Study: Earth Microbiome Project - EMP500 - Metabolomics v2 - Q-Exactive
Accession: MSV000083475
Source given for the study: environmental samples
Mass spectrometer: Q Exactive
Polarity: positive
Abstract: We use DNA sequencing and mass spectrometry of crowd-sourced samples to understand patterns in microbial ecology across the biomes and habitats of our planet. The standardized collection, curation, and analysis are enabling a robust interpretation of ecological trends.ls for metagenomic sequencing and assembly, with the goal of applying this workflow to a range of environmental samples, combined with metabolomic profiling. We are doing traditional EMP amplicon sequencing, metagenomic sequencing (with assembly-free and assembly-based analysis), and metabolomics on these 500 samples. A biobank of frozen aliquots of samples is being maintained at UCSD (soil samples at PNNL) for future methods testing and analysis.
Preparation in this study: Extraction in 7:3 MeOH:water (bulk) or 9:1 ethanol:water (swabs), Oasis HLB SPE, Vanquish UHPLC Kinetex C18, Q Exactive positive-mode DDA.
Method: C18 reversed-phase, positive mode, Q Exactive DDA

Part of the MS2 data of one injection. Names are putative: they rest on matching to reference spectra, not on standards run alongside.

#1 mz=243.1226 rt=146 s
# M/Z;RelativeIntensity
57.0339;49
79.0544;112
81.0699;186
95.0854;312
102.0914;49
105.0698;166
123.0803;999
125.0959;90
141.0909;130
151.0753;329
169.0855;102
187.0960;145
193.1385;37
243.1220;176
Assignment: The ion is C12H19O5+.
Assigned peaks: 57.0339 C3H5O+; 79.0544 C6H7+; 81.0699 C6H9+; 95.0854 C7H11+; 105.0698 C8H9+; 123.0803 C8H11O+; 125.0959 C8H13O+; 141.0909 C8H13O2+; 151.0753 C9H11O2+; 169.0855 C9H13O3+; 187.0960 C9H15O4+; 243.1220 C12H19O5+ (precursor)

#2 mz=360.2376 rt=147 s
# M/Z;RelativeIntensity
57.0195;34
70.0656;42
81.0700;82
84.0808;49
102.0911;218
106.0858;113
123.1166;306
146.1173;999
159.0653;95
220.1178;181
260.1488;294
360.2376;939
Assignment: Tentative composition C18H34NO6+.
Assigned peaks: 70.0656 C4H8N+; 81.0700 C6H9+; 84.0808 C5H10N+; 102.0911 C5H12NO+; 106.0858 C4H12NO2+; 123.1166 C9H15+; 146.1173 C7H16NO2+; 159.0653 C7H11O4+; 220.1178 C9H18NO5+; 260.1488 C12H22NO5+; 360.2376 C18H34NO6+ (precursor)

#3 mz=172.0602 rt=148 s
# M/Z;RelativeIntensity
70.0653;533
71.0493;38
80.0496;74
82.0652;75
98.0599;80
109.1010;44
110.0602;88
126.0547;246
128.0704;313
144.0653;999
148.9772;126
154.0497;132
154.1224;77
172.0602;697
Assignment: The ion is C7H10NO4+.
Assigned peaks: 70.0653 C4H8N+; 80.0496 C5H6N+; 82.0652 C5H8N+; 98.0599 C5H8NO+; 110.0602 C6H8NO+; 126.0547 C6H8NO2+; 128.0704 C6H10NO2+; 144.0653 C6H10NO3+; 154.0497 C7H8NO3+; 172.0602 C7H10NO4+ (precursor)

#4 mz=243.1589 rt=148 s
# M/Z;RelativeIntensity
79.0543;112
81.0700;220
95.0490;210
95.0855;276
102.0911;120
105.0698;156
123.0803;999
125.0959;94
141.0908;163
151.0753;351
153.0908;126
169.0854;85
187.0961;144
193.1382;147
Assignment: C13H23O4+; most likely C13H22O4 as [M+H]+. No structure assigned.
Assigned peaks: 79.0543 C6H7+; 81.0700 C6H9+; 95.0490 C6H7O+; 95.0855 C7H11+; 105.0698 C8H9+; 123.0803 C8H11O+; 125.0959 C8H13O+; 141.0908 C8H13O2+; 153.0908 C9H13O2+; 169.0854 C9H13O3+; 187.0961 C9H15O4+

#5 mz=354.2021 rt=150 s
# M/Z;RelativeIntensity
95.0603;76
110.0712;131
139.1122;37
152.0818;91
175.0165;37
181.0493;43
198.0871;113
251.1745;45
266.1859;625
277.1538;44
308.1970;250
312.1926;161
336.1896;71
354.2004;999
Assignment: C17H28N3O5+; most likely C17H27N3O5 as [M+H]+. No structure assigned.
Assigned peaks: 95.0603 C5H7N2+; 110.0712 C5H8N3+; 139.1122 C9H15O+; 152.0818 C7H10N3O+; 181.0493 C9H9O4+; 198.0871 C8H12N3O3+; 251.1745 C14H23N2O2+; 266.1859 C14H24N3O2+; 277.1538 C15H21N2O3+; 308.1970 C16H26N3O3+; 354.2004 C17H28N3O5+ (precursor)
Possible structures for C17H27N3O5 [M+H]+ (probability): CCCCCC1OC(O)CC1n1cnc(CC(NC(C)=O)C(=O)O)c1: 0.30; CCCCCC(=O)C(CCO)n1cnc(CC(NC(C)=O)C(=O)O)c1 (in silico): 0.03; other: 0.67

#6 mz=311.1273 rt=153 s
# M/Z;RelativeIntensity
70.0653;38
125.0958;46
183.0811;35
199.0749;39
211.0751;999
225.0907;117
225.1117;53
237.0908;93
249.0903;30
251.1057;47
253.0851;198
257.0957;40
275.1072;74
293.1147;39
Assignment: The ion is C19H19O4+.
Assigned peaks: 125.0958 C8H13O+; 211.0751 C14H11O2+; 225.0907 C15H13O2+; 237.0908 C16H13O2+; 251.1057 C17H15O2+; 253.0851 C16H13O3+; 275.1072 C19H15O2+

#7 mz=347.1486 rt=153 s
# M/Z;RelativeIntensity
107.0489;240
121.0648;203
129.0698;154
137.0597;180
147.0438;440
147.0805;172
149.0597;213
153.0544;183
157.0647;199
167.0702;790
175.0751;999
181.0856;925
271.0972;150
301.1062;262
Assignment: The ion is C19H23O6+.
Assigned peaks: 107.0489 C7H7O+; 121.0648 C8H9O+; 129.0698 C10H9+; 137.0597 C8H9O2+; 147.0438 C9H7O2+; 147.0805 C10H11O+; 149.0597 C9H9O2+; 153.0544 C8H9O3+; 157.0647 C11H9O+; 167.0702 C9H11O3+; 175.0751 C11H11O2+; 181.0856 C10H13O3+; 271.0972 C16H15O4+; 301.1062 C17H17O5+

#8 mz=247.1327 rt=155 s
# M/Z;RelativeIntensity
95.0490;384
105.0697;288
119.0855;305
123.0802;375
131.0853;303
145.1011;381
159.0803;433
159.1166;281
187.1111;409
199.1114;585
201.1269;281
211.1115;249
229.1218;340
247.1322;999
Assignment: The ion is C15H19O3+.
Assigned peaks: 95.0490 C6H7O+; 105.0697 C8H9+; 119.0855 C9H11+; 123.0802 C8H11O+; 131.0853 C10H11+; 145.1011 C11H13+; 159.0803 C11H11O+; 159.1166 C12H15+; 187.1111 C13H15O+; 199.1114 C14H15O+; 201.1269 C14H17O+; 211.1115 C15H15O+; 229.1218 C15H17O2+; 247.1322 C15H19O3+ (precursor)

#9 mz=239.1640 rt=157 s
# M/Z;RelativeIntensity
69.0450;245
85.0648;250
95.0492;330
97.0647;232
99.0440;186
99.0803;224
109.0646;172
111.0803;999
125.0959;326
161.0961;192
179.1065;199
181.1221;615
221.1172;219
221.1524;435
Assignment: The ion is C14H23O3+.
Assigned peaks: 85.0648 C5H9O+; 95.0492 C6H7O+; 97.0647 C6H9O+; 99.0440 C5H7O2+; 99.0803 C6H11O+; 109.0646 C7H9O+; 111.0803 C7H11O+; 125.0959 C8H13O+; 161.0961 C11H13O+; 179.1065 C11H15O2+; 181.1221 C11H17O2+; 221.1524 C14H21O2+

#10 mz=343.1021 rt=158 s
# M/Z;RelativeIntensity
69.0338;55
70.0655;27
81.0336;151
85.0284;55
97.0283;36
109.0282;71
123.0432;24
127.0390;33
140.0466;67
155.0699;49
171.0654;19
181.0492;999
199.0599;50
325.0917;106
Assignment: The ion is C15H19O9+. Likely class: Tannins.
Assigned peaks: 69.0338 C4H5O+; 81.0336 C5H5O+; 85.0284 C4H5O2+; 109.0282 C6H5O2+; 155.0699 C8H11O3+; 181.0492 C9H9O4+; 199.0599 C9H11O5+; 325.0917 C15H17O8+

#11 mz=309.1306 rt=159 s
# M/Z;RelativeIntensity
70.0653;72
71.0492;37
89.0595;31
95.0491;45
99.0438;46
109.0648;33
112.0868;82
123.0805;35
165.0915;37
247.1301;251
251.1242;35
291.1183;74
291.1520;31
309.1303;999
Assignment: Ion C12H17N6O4+; neutral C12H16N6O4, RDBE 8; structure open.
Assigned peaks: 70.0653 C4H8N+; 71.0492 C4H7O+; 89.0595 C4H9O2+; 95.0491 C6H7O+; 99.0438 C5H7O2+; 109.0648 C7H9O+; 112.0868 C5H10N3+; 123.0805 C8H11O+; 247.1301 C11H15N6O+; 251.1242 C10H15N6O2+; 309.1303 C12H17N6O4+ (precursor)

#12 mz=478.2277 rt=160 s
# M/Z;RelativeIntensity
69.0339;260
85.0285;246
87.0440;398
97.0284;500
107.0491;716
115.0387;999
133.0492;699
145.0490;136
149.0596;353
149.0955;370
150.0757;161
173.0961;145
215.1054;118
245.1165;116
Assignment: C21H32O11, [M+NH4]+, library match (level 2). SMILES CC(CCc1ccc(O)cc1)OC1OC(COC2OCC(O)(CO)C2O)C(O)C(O)C1O Regioisomers cannot be ruled out by MS2.
Assigned peaks: 69.0339 C4H5O+; 85.0285 C4H5O2+; 87.0440 C4H7O2+; 97.0284 C5H5O2+; 107.0491 C7H7O+; 115.0387 C5H7O3+; 133.0492 C5H9O4+; 145.0490 C6H9O4+; 149.0596 C9H9O2+; 149.0955 C10H13O+; 150.0757 C5H12NO4+; 173.0961 C12H13O+; 245.1165 C15H17O3+

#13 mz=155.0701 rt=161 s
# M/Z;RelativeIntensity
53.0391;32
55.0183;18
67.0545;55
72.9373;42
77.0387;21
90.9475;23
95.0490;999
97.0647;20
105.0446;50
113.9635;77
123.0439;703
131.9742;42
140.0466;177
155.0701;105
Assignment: The ion is C8H11O3+. May be an in-source fragment.
Assigned peaks: 67.0545 C5H7+; 95.0490 C6H7O+; 123.0439 C7H7O2+; 140.0466 C7H8O3+•; 155.0701 C8H11O3+ (precursor)

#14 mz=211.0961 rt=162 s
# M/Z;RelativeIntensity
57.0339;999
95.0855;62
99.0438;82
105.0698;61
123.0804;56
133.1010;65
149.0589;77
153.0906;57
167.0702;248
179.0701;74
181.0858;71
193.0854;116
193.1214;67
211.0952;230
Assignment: The ion is C11H15O4+.
Assigned peaks: 57.0339 C3H5O+; 95.0855 C7H11+; 99.0438 C5H7O2+; 105.0698 C8H9+; 123.0804 C8H11O+; 133.1010 C10H13+; 149.0589 C9H9O2+; 153.0906 C9H13O2+; 167.0702 C9H11O3+; 179.0701 C10H11O3+; 181.0858 C10H13O3+; 193.0854 C11H13O3+; 211.0952 C11H15O4+ (precursor)

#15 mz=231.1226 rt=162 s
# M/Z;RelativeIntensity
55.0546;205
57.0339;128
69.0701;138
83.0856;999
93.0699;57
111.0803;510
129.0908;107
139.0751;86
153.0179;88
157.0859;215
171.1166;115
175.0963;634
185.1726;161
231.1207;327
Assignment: The ion is C11H19O5+.
Assigned peaks: 55.0546 C4H7+; 57.0339 C3H5O+; 69.0701 C5H9+; 83.0856 C6H11+; 93.0699 C7H9+; 111.0803 C7H11O+; 129.0908 C7H13O2+; 139.0751 C8H11O2+; 157.0859 C8H13O3+; 175.0963 C8H15O4+; 231.1207 C11H19O5+ (precursor)
Possible structures for C11H18O5 [M+H]+ (probability): 8-(oxiran-2-ylmethoxy)-8-oxooctanoic acid, O=C(O)CCCCCCC(=O)OCC1CO1: 0.24; O=C1CCCCCCC(=O)OC(CO)CO1 (in silico): 0.03; other: 0.73

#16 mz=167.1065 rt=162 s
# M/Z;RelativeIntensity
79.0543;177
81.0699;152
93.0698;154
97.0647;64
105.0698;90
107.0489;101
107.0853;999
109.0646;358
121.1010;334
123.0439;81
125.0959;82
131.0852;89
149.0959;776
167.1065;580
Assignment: The ion is C10H15O2+.
Assigned peaks: 79.0543 C6H7+; 81.0699 C6H9+; 93.0698 C7H9+; 97.0647 C6H9O+; 105.0698 C8H9+; 107.0489 C7H7O+; 107.0853 C8H11+; 109.0646 C7H9O+; 123.0439 C7H7O2+; 125.0959 C8H13O+; 131.0852 C10H11+; 149.0959 C10H13O+; 167.1065 C10H15O2+ (precursor)

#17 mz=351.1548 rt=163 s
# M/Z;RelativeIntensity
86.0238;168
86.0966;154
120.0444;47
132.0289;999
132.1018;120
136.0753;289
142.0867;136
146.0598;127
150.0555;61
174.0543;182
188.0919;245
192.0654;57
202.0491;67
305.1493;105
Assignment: C17H23N2O6+; most likely C17H22N2O6 as [M+H]+. No structure assigned.
Assigned peaks: 86.0238 C3H4NO2+; 86.0966 C5H12N+; 120.0444 C7H6NO+; 132.0289 C4H6NO4+; 132.1018 C6H14NO2+; 136.0753 C8H10NO+; 142.0867 C7H12NO2+; 146.0598 C9H8NO+; 150.0555 C8H8NO2+; 174.0543 C10H8NO2+; 188.0919 C8H14NO4+; 192.0654 C10H10NO3+; 202.0491 C11H8NO3+; 305.1493 C16H21N2O4+
Possible structures for C17H22N2O6 [M+H]+ (probability): CC(C)CC(NC(CC(=O)c1ccccc1NC=O)C(=O)O)C(=O)O (in silico): 0.20; other: 0.80

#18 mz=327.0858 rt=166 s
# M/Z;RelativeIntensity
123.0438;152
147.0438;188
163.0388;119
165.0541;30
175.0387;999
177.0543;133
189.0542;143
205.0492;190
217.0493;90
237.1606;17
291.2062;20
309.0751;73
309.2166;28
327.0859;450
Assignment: The ion is C18H15O6+.
Assigned peaks: 123.0438 C7H7O2+; 147.0438 C9H7O2+; 163.0388 C9H7O3+; 175.0387 C10H7O3+; 177.0543 C10H9O3+; 189.0542 C11H9O3+; 205.0492 C11H9O4+; 217.0493 C12H9O4+; 309.0751 C18H13O5+; 327.0859 C18H15O6+ (precursor)

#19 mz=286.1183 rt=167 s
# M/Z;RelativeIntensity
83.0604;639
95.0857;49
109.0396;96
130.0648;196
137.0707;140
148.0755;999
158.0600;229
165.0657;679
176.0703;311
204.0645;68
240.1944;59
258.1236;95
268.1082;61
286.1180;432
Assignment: C15H16N3O3+; most likely C15H15N3O3 as [M+H]+. No structure assigned.
Assigned peaks: 83.0604 C4H7N2+; 95.0857 C7H11+; 109.0396 C5H5N2O+; 130.0648 C9H8N+; 137.0707 C7H9N2O+; 148.0755 C9H10NO+; 158.0600 C10H8NO+; 165.0657 C8H9N2O2+; 176.0703 C10H10NO2+; 204.0645 C11H10NO3+; 258.1236 C14H16N3O2+; 268.1082 C15H14N3O2+; 286.1180 C15H16N3O3+ (precursor)

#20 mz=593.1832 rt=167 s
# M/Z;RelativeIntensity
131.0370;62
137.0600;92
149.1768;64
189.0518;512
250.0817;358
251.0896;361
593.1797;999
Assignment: Unknown.

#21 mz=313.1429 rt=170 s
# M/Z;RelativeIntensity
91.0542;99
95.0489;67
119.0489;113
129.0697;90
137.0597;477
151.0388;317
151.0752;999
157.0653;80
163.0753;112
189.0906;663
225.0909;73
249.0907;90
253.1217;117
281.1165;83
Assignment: The ion is C19H21O4+.
Assigned peaks: 91.0542 C7H7+; 95.0489 C6H7O+; 119.0489 C8H7O+; 129.0697 C10H9+; 137.0597 C8H9O2+; 151.0388 C8H7O3+; 151.0752 C9H11O2+; 157.0653 C11H9O+; 163.0753 C10H11O2+; 189.0906 C12H13O2+; 225.0909 C15H13O2+; 249.0907 C17H13O2+; 253.1217 C17H17O2+; 281.1165 C18H17O3+

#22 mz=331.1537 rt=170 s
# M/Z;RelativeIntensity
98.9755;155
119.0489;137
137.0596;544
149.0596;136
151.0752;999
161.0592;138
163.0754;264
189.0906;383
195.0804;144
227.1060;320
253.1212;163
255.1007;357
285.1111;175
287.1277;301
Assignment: The ion is C19H23O5+.
Assigned peaks: 119.0489 C8H7O+; 137.0596 C8H9O2+; 149.0596 C9H9O2+; 151.0752 C9H11O2+; 161.0592 C10H9O2+; 163.0754 C10H11O2+; 189.0906 C12H13O2+; 195.0804 C14H11O+; 227.1060 C15H15O2+; 253.1212 C17H17O2+; 255.1007 C16H15O3+; 285.1111 C17H17O4+; 287.1277 C17H19O4+

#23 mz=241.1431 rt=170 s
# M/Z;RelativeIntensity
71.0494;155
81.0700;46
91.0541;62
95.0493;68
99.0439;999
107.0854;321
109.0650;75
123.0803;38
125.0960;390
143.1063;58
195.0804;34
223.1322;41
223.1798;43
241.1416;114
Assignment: C13H21O4+; most likely C13H20O4 as [M+H]+. No structure assigned.
Assigned peaks: 71.0494 C4H7O+; 81.0700 C6H9+; 91.0541 C7H7+; 95.0493 C6H7O+; 99.0439 C5H7O2+; 107.0854 C8H11+; 109.0650 C7H9O+; 125.0960 C8H13O+; 143.1063 C8H15O2+; 223.1322 C13H19O3+; 241.1416 C13H21O4+ (precursor)
Possible structures for C13H20O4 [M+H]+ (probability): 6,6-dimethylundecane-2,5,7,10-tetrone, CC(=O)CCC(=O)C(C)(C)C(=O)CCC(C)=O (in silico): 0.13; tridecane-2,5,9,12-tetrone, CC(=O)CCC(=O)CCCC(=O)CCC(C)=O: 0.08; CC12CCC3(OO1)C(C)(C)CCC(=O)C3(C)O2: 0.03; other: 0.76

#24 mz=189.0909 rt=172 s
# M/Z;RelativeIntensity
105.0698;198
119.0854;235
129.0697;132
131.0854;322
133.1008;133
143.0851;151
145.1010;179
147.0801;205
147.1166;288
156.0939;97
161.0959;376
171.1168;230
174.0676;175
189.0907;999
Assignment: The ion is C12H13O2+.
Assigned peaks: 105.0698 C8H9+; 119.0854 C9H11+; 129.0697 C10H9+; 131.0854 C10H11+; 133.1008 C10H13+; 143.0851 C11H11+; 145.1010 C11H13+; 147.0801 C10H11O+; 161.0959 C11H13O+; 174.0676 C11H10O2+•; 189.0907 C12H13O2+ (precursor)

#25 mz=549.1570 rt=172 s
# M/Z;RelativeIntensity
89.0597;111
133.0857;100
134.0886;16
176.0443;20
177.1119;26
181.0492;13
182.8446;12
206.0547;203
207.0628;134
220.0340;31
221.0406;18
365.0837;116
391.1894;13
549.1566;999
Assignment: C24H30NaO13+; most likely C24H30O13 as [M+Na]+. No structure assigned.
Assigned peaks: 89.0597 C4H9O2+; 133.0857 C6H13O3+; 177.1119 C8H17O4+; 181.0492 C9H9O4+; 206.0547 C9H11NaO4+•; 207.0628 C9H12NaO4+; 220.0340 C9H9NaO5+•; 365.0837 C15H18NaO9+; 549.1566 C24H30NaO13+ (precursor)
Possible structures for C24H30O13 [M+Na]+ (probability): COc1cc(C(=O)OCC2OC(Oc3c(OC)cc(CO)cc3OC)C(O)C(O)C2O)cc(OC)c1O (in silico): 0.16; COc1cc(C(=O)OCC2OC(Oc3cc(OC)c(OC)c(OC)c3)C(O)C(O)C2O)cc(OC)c1O: 0.07; COc1cc(OC)c(OC2OC(COC(=O)c3cc(OC)c(O)c(OC)c3)C(O)C(O)C2O)c(OC)c1 (in silico): 0.03; other: 0.74

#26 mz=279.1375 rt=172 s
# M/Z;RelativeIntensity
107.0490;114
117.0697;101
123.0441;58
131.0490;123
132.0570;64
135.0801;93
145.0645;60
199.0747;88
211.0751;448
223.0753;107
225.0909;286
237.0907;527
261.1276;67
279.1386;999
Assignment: The ion is C19H19O2+.
Assigned peaks: 107.0490 C7H7O+; 117.0697 C9H9+; 123.0441 C7H7O2+; 131.0490 C9H7O+; 132.0570 C9H8O+•; 135.0801 C9H11O+; 145.0645 C10H9O+; 199.0747 C13H11O2+; 211.0751 C14H11O2+; 223.0753 C15H11O2+; 225.0909 C15H13O2+; 237.0907 C16H13O2+; 261.1276 C19H17O+; 279.1386 C19H19O2+ (precursor)

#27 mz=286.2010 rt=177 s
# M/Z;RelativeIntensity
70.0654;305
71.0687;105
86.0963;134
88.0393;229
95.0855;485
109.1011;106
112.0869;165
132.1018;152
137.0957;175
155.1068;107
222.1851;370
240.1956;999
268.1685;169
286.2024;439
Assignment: The ion is C15H28NO4+.
Assigned peaks: 70.0654 C4H8N+; 86.0963 C5H12N+; 88.0393 C3H6NO2+; 95.0855 C7H11+; 109.1011 C8H13+; 132.1018 C6H14NO2+; 137.0957 C9H13O+; 155.1068 C9H15O2+; 222.1851 C14H24NO+; 240.1956 C14H26NO2+; 286.2024 C15H28NO4+ (precursor)

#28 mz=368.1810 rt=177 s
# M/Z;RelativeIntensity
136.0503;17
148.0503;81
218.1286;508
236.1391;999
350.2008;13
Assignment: C17H26N3O6+; most likely C17H25N3O6 as [M+H]+. No structure assigned.
Assigned peaks: 148.0503 C7H6N3O+; 218.1286 C12H16N3O+; 236.1391 C12H18N3O2+
Possible structures for C17H25N3O6 [M+H]+ (probability): CCCCCC(O)c1cnc2ccn(C3OC(CO)C(O)C3O)c(=O)n12 (in silico): 0.15; other: 0.85

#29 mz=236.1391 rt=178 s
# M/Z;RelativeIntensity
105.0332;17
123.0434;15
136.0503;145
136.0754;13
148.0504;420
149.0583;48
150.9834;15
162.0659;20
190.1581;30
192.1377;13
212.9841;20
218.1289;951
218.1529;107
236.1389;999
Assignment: The ion is C12H18N3O2+.
Assigned peaks: 136.0503 C6H6N3O+; 148.0504 C7H6N3O+; 218.1289 C12H16N3O+; 236.1389 C12H18N3O2+ (precursor)

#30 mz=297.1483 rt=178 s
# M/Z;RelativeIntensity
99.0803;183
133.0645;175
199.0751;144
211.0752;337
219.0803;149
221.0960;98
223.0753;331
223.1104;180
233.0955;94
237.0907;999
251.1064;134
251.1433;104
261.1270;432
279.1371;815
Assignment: The ion is C19H21O3+.
Assigned peaks: 99.0803 C6H11O+; 133.0645 C9H9O+; 199.0751 C13H11O2+; 211.0752 C14H11O2+; 219.0803 C16H11O+; 221.0960 C16H13O+; 223.0753 C15H11O2+; 233.0955 C17H13O+; 237.0907 C16H13O2+; 251.1064 C17H15O2+; 251.1433 C18H19O+; 261.1270 C19H17O+; 279.1371 C19H19O2+
